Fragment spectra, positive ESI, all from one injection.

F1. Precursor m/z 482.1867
main peaks (>25%):
126.0549 [C6H8NO2+], 138.0550 [C7H8NO2+], 204.0863 [C8H14NO5+]
other peaks (<25%):
57.0341 [C3H5O+], 61.0286, 66.9485, 73.0290 [C3H5O2+], 75.0444 [C3H7O2+], 80.9975, 85.0289 [C4H5O2+], 97.0286 [C5H5O2+], 111.0442 [C6H7O2+], 115.0391 [C5H7O3+], 128.0497, 129.0546 [C6H9O3+], 134.8219, 168.0656 [C8H10NO3+], 186.0763 [C8H12NO4+], 225.0750 [C11H13O5+], 285.9804, 350.1439 [C14H24NO9+], 454.0046, 468.5101, 482.1836 [precursor]
ID: Ion formula C19H32NO13+; adduct and structure open. (p = 1.00). Observed at 4.7 min.

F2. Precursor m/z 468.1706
main peaks (>25%):
126.0548 [C6H8NO2+], 138.0547 [C7H8NO2+], 204.0862 [C8H14NO5+]
other peaks (<25%):
61.0293, 69.0342 [C4H5O+], 73.0289 [C3H5O2+], 85.0285, 91.9595, 97.0287 [C5H5O2+], 110.0146, 115.0388 [C5H7O3+], 129.0577, 144.0653 [C6H10NO3+], 157.0504, 166.9933, 168.0656 [C8H10NO3+], 179.7959, 186.0757 [C8H12NO4+], 211.0593 [C10H11O5+], 336.1294 [C13H22NO9+], 337.1818, 337.2180, 360.8742, 430.0919, 468.1714 [precursor]
ID: Ion formula C18H30NO13+; adduct and structure open. (p = 0.97). Observed at 4.7 min.

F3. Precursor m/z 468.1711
main peaks (>25%):
115.0385 [C5H7O3+], 126.0548 [C6H8NO2+], 138.0546 [C7H8NO2+], 204.0862 [C8H14NO5+]
other peaks (<25%):
69.0339 [C4H5O+], 73.0290 [C3H5O2+], 84.0445 [C4H6NO+], 97.0287 [C5H5O2+], 133.0490 [C5H9O4+], 168.0652 [C8H10NO3+], 186.0757 [C8H12NO4+], 211.0596 [C10H11O5+], 248.9109, 333.1384 [C11H25O11+], 336.1291 [C13H22NO9+], 368.8858
ID: Ion formula C18H30NO13+; adduct and structure open. (p = 0.97). Observed at 4.8 min.
Chance of each structure for C18H31NO14 [M+H-H2O]+: 0.27 CC(=O)NC1C(O)OC(COC2OCC(O)C(O)C2OC2OCC(O)C(O)C2O)C(O)C1O; 0.03 CC(=O)NC1C(O)OC(COC2OCC(OC3OCC(O)C(O)C3O)C(O)C2O)C(O)C1O (in silico); 0.70 none of these

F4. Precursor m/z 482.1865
main peaks (>25%):
126.0550 [C6H8NO2+], 138.0547 [C7H8NO2+], 204.0861 [C8H14NO5+]
other peaks (<25%):
54.0025, 54.0485, 57.0343 [C3H5O+], 73.0289 [C3H5O2+], 75.0445 [C3H7O2+], 83.0495, 84.0446, 85.0285, 97.0287 [C5H5O2+], 111.0442 [C6H7O2+], 113.0602 [C6H9O2+], 115.0390 [C5H7O3+], 129.0541 [C6H9O3+], 133.0493, 168.0653 [C8H10NO3+], 186.0755 [C8H12NO4+], 225.0749 [C11H13O5+], 227.9145, 266.9405, 301.3567, 350.1424 [C14H24NO9+], 380.1194
ID: Ion formula C19H32NO13+; adduct and structure open. Class: Organooxygen compounds. (p = 1.00). Observed at 4.7 min.

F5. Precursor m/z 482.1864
main peaks (>25%):
126.0549 [C6H8NO2+], 138.0547 [C7H8NO2+], 204.0862 [C8H14NO5+]
other peaks (<25%):
57.0342 [C3H5O+], 69.0341, 73.0289 [C3H5O2+], 75.0445 [C3H7O2+], 83.0497, 84.0448 [C4H6NO+], 85.0287 [C4H5O2+], 97.0285 [C5H5O2+], 111.0441 [C6H7O2+], 113.0596 [C6H9O2+], 115.0388 [C5H7O3+], 129.0547 [C6H9O3+], 133.0490 [C5H9O4+], 139.8335, 144.0650 [C6H10NO3+], 147.0648 [C6H11O4+], 149.0440, 168.0652 [C8H10NO3+], 186.0756 [C8H12NO4+], 225.0752 [C11H13O5+], 243.0856, 331.3534, 350.1436 [C14H24NO9+]
ID: Ion formula C19H32NO13+; adduct and structure open. (p = 1.00). Observed at 4.8 min.

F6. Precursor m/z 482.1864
main peaks (>25%):
126.0549 [C6H8NO2+], 138.0547 [C7H8NO2+], 204.0863 [C8H14NO5+]
other peaks (<25%):
53.0585, 57.0342, 61.0290, 73.0289, 75.0444, 83.0496, 84.0447, 85.0289, 97.0286 [C5H5O2+], 98.0591, 111.0440 [C6H7O2+], 115.0390 [C5H7O3+], 129.0546, 133.0493, 144.0656 [C6H10NO3+], 168.0654 [C8H10NO3+], 186.0755 [C8H12NO4+], 203.2124, 225.0751, 243.0848, 293.9261, 336.1276 [C13H22NO9+], 350.1441, 411.4845, 482.1839 [precursor]
ID: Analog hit: Glycan Le-A Trisaccharide | CC(=O)NC1C(O)OC(CO)C(OC2OC(C)C(O)C(O)C2O)C1OC1OC(CO)C(O)C(O)C1O | [M+H-H2O]+ | delta -30.0106 | -CH2O. Ion formula C19H32NO13+. The scaffold is a hypothesis. Observed at 4.7 min.

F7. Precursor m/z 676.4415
main peaks (>25%):
126.0548 [C6H8NO2+], 204.0863 [C8H14NO5+]
other peaks (<25%):
54.9183, 84.0449, 109.1009, 138.0549 [C7H8NO2+], 144.0655 [C6H10NO3+], 168.0651 [C8H10NO3+], 186.0755 [C8H12NO4+], 203.1787, 205.1940 [C15H25+], 211.0814, 222.0969 [C8H16NO6+], 274.9986, 285.7672, 337.2160, 437.3386 [C30H45O2+], 639.3369
ID: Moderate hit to 3-[(2-Acetamido-2-deoxyhexopyranosyl)oxy]-16-hydroxyolean-12-en-28-oic acid, CC(O)=NC1C(OC2CCC3(C)C(CCC4(C)C3CC=C3C5CC(C)(C)CCC5(C(=O)O)C(O)CC34C)C2(C)C)OC(CO)C(O)C1O; C38H61NO9 as [M+H]+. The formula is firmer than the structure. Observed at 4.8 min.

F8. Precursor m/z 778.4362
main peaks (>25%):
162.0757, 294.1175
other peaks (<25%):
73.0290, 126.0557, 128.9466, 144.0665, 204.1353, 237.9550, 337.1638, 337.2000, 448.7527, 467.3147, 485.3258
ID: Not annotated. Observed at 4.8 min.

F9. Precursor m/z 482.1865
main peaks (>25%):
126.0548 [C6H8NO2+], 138.0546 [C7H8NO2+], 204.0862 [C8H14NO5+]
other peaks (<25%):
57.0343 [C3H5O+], 61.0291, 69.0342, 73.0289 [C3H5O2+], 75.0445 [C3H7O2+], 83.0495, 84.0451, 85.0292, 97.0286 [C5H5O2+], 111.0445 [C6H7O2+], 113.0597, 115.0390 [C5H7O3+], 129.0544 [C6H9O3+], 131.0704, 133.0497, 144.0659 [C6H10NO3+], 168.0652 [C8H10NO3+], 186.0755 [C8H12NO4+], 225.0749 [C11H13O5+], 350.1446 [C14H24NO9+], 482.1808 [precursor]
ID: Ion formula C19H32NO13+; adduct and structure open. (p = 1.00). Observed at 4.8 min.

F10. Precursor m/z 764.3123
main peaks (>25%):
153.0544 [C8H9O3+], 325.1061 [C19H17O5+], 339.1222 [C20H19O5+], 357.1325 [C20H21O6+]
other peaks (<25%):
86.9340, 162.0757 [C6H12NO4+], 177.8794, 179.0696 [C10H11O3+], 209.0816 [C11H13O4+], 247.0956 [C14H15O4+], 307.0945 [C19H15O4+], 341.1396 [C20H21O5+], 351.1210 [C21H19O5+], 369.1339 [C21H21O6+], 403.6994
ID: Ion formula C37H50NO16+; adduct and structure open. (p = 0.98). Observed at 4.7 min.

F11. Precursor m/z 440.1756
main peaks (>25%):
73.0289 [C3H5O2+], 162.0757 [C6H12NO4+], 308.1333 [C12H22NO8+]
other peaks (<25%):
57.0344 [C3H5O+], 61.0291, 69.0342, 75.0445 [C3H7O2+], 83.0496, 85.0290 [C4H5O2+], 96.0445, 97.0285 [C5H5O2+], 111.0445 [C6H7O2+], 113.0600 [C6H9O2+], 115.0390 [C5H7O3+], 129.0547 [C6H9O3+], 131.0704, 133.0498 [C5H9O4+], 144.0654, 147.0654 [C6H11O4+], 169.0493, 204.0874 [C8H14NO5+], 225.0756 [C11H13O5+], 243.0857, 272.1136, 276.1076, 290.1230 [C12H20NO7+], 294.1161, 440.1774 [precursor]
ID: Ion formula C17H30NO12+; adduct and structure open. (p = 0.98). Observed at 4.8 min.

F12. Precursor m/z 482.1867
main peaks (>25%):
126.0548 [C6H8NO2+], 138.0549 [C7H8NO2+], 186.0758 [C8H12NO4+], 204.0862 [C8H14NO5+]
other peaks (<25%):
57.0341 [C3H5O+], 73.0290 [C3H5O2+], 75.0446 [C3H7O2+], 84.0447 [C4H6NO+], 85.0287 [C4H5O2+], 97.0286 [C5H5O2+], 111.0442 [C6H7O2+], 115.0391 [C5H7O3+], 129.0544 [C6H9O3+], 144.0655 [C6H10NO3+], 168.0650 [C8H10NO3+], 225.0748 [C11H13O5+], 273.0798, 280.1748 [C12H26NO6+], 320.7601
ID: Ion formula C19H32NO13+; adduct and structure open. (p = 1.00). Observed at 4.8 min.

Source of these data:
Source: Albizia julibrissin
Acquired on: Orbitrap Fusion
Material: stem
Setting: botanical garden, adult live plants
Title: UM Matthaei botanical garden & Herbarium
